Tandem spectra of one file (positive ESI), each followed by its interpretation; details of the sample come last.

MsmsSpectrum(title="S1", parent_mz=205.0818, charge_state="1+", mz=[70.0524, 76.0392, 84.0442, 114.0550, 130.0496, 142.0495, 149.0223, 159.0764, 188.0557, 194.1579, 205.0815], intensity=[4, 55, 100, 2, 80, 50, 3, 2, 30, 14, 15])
[M+H]+, C7H12N2O5, NC(CCC(=O)NCC(=O)O)C(=O)O, Glutamylglycine [level 2]. Compound class: Carboxylic acids and derivatives.

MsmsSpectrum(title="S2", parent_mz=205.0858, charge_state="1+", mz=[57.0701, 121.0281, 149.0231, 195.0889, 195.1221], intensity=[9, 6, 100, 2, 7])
The ion is C12H13O3+. Class: Benzene and substituted derivatives.

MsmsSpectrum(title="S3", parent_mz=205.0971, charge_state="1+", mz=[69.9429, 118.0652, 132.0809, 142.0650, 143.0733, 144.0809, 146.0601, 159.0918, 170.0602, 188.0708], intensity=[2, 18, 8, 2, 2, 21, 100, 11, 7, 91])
[M+H]+, C11H12N2O2, c12ccccc1[nH]cc2CC(N)C(=O)O, Tryptophan [level 2] Ambiguous: O=C(O)CNCc1c[nH]c2ccccc12 fits too. Class: Indoles and derivatives.

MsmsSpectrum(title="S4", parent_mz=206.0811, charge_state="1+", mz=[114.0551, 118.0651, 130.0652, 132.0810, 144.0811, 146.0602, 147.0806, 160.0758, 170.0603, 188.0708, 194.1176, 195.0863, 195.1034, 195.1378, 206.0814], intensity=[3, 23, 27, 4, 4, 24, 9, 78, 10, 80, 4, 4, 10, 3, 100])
Putatively Indolelactic acid (C11H11NO3, [M+H]+): C(=O)(O)C(O)Cc1c[nH]c2ccccc12. Class: Indoles and derivatives.

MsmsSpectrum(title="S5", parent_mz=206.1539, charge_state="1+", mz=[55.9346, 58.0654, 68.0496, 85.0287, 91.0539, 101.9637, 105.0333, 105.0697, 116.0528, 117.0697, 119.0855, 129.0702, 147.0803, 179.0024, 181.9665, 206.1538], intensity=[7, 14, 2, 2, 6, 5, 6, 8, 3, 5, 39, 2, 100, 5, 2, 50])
The ion is C13H20NO+.

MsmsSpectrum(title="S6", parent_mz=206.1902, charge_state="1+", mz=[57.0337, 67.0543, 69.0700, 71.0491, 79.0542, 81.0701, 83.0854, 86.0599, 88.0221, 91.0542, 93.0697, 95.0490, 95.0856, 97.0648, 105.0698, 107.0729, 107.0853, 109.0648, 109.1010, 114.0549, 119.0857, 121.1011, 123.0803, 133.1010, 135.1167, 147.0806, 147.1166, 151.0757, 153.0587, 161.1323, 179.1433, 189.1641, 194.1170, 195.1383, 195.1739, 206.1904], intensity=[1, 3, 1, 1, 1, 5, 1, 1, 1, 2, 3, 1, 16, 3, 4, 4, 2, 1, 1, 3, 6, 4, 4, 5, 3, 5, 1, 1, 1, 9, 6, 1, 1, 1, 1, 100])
The ion is C14H24N+.

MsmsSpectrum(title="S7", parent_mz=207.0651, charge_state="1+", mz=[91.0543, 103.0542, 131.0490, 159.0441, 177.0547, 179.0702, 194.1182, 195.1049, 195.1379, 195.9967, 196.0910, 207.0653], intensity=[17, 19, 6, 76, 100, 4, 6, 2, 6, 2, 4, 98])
The ion is C11H11O4+.

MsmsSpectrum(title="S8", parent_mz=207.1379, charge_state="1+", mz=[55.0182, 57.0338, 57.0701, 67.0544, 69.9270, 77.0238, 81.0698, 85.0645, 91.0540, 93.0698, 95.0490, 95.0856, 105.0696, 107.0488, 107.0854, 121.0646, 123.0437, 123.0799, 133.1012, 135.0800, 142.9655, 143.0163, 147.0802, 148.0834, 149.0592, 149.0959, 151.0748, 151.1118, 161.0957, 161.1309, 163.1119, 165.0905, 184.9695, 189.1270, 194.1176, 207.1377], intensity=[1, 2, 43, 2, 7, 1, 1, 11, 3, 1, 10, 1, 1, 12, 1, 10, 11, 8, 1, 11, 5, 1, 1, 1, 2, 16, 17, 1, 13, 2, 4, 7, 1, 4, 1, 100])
The ion is C13H19O2+.

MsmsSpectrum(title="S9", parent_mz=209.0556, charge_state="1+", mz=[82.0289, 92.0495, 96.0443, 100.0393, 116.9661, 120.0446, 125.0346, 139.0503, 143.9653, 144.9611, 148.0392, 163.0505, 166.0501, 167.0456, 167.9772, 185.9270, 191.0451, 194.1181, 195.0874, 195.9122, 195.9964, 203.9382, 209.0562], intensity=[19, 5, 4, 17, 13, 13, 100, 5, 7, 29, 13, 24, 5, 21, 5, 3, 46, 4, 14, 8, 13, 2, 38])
The ion is C9H9N2O4+.

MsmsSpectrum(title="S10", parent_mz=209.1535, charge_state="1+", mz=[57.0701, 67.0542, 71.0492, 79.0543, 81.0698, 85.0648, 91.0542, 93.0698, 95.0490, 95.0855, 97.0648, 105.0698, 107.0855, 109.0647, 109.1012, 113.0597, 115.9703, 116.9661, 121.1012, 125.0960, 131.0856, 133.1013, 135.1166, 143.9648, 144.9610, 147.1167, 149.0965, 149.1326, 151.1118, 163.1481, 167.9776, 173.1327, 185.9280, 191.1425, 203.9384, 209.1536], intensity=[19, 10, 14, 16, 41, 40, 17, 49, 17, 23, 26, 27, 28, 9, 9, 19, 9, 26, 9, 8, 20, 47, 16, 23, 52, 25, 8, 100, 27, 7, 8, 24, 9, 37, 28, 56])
The ion is C13H21O2+.

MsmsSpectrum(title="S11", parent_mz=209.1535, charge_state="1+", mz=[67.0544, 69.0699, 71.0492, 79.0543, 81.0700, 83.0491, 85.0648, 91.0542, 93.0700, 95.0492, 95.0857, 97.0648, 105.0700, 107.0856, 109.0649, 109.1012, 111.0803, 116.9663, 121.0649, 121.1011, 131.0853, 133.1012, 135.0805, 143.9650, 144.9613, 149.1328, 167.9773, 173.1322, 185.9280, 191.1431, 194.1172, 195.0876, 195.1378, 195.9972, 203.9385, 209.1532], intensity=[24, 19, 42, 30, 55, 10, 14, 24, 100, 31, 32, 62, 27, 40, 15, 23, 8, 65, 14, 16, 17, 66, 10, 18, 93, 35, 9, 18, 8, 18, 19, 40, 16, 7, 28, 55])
The ion is C13H21O2+.

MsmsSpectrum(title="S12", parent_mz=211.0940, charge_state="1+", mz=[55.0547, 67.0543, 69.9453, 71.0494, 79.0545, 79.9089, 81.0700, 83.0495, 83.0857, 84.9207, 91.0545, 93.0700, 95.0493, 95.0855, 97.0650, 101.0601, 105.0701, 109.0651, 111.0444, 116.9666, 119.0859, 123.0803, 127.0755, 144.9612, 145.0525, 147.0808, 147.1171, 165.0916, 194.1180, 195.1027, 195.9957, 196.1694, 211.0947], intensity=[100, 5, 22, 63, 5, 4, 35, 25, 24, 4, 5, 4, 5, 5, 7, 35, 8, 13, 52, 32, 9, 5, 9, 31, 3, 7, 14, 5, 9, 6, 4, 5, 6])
Ion C9H16NaO4+, likely [M+Na]+ of C9H16O4; structure open.
Possible structures for C9H16O4 [M+Na]+ (probability): Azelaic acid, O=C(O)CCCCCCCC(=O)O, p=0.15 | 5-butanoyloxypentanoic acid, CCCC(=O)OCCCCC(=O)O, p=0.06 | other, p=0.79

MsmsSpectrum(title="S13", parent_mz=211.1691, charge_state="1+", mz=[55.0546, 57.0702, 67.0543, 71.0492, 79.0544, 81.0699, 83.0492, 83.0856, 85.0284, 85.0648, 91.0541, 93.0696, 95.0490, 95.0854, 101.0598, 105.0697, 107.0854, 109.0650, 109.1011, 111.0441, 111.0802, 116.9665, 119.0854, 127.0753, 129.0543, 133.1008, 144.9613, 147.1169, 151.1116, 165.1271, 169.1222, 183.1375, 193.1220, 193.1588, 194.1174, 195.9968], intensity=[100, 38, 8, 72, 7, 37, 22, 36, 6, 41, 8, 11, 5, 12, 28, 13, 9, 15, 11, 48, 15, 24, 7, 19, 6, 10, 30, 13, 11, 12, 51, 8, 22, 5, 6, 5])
The ion is C13H23O2+.

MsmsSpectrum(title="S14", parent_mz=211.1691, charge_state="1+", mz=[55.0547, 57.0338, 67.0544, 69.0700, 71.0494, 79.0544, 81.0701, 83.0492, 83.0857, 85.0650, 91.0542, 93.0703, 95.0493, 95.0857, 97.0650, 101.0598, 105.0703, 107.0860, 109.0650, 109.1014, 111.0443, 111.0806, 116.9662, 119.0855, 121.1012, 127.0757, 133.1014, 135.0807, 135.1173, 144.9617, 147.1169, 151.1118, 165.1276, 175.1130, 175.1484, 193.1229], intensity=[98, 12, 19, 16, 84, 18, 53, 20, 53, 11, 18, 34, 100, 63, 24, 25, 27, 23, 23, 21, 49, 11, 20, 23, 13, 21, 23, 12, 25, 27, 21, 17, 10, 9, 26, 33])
Ion C13H23O2+, likely [M+H]+ of C13H22O2; structure open.

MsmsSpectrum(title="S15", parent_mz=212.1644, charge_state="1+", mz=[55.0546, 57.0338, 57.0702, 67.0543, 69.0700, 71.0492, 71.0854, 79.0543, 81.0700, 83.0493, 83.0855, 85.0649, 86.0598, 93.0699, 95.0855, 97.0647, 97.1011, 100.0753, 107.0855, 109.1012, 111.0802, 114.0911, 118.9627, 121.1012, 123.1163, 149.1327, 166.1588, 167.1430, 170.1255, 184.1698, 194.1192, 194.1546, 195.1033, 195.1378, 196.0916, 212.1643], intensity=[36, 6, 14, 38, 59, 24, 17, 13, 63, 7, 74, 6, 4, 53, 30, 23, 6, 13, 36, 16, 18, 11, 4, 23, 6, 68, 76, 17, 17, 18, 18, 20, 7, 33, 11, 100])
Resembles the [M+H-H2O]+ spectrum of Dodecanedioic acid (O=C(O)CCCCCCCCCCC(=O)O, m/z 213.1485); the precursor differs by +HN -O. 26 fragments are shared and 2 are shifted. Ion formula C12H22NO2+. Suggests O replaced by NH (such as acid to amide). The scaffold is a hypothesis.

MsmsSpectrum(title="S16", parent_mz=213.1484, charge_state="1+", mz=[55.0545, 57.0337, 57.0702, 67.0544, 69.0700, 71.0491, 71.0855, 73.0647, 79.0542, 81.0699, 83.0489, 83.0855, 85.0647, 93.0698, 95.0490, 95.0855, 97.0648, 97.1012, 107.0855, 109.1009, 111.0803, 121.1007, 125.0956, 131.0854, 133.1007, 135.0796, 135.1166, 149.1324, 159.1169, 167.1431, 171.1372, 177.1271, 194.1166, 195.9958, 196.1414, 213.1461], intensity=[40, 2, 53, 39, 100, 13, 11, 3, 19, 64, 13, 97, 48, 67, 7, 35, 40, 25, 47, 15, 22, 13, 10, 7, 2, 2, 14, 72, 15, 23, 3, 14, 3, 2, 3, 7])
[M+H-H2O]+ of Dodecanedioic acid (C12H22O4); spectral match. O=C(O)CCCCCCCCCCC(=O)O In shorthand, FA 12:1;O2. The spectrum does not place double bonds or branches. Belongs to Lipids and lipid-like molecules / Fatty Acyls.

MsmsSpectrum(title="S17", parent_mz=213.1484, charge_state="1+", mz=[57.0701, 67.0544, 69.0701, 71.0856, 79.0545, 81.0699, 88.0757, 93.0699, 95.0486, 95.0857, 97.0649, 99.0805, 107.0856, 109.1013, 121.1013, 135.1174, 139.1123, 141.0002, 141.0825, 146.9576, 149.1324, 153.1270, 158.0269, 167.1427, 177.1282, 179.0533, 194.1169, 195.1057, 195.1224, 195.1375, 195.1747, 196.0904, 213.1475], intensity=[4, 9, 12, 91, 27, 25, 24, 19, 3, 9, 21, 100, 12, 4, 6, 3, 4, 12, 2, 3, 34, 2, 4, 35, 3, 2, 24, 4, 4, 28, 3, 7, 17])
The ion is C12H21O3+.

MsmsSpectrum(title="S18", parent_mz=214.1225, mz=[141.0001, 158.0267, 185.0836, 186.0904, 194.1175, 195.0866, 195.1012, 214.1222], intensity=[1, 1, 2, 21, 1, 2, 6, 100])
Not annotated.
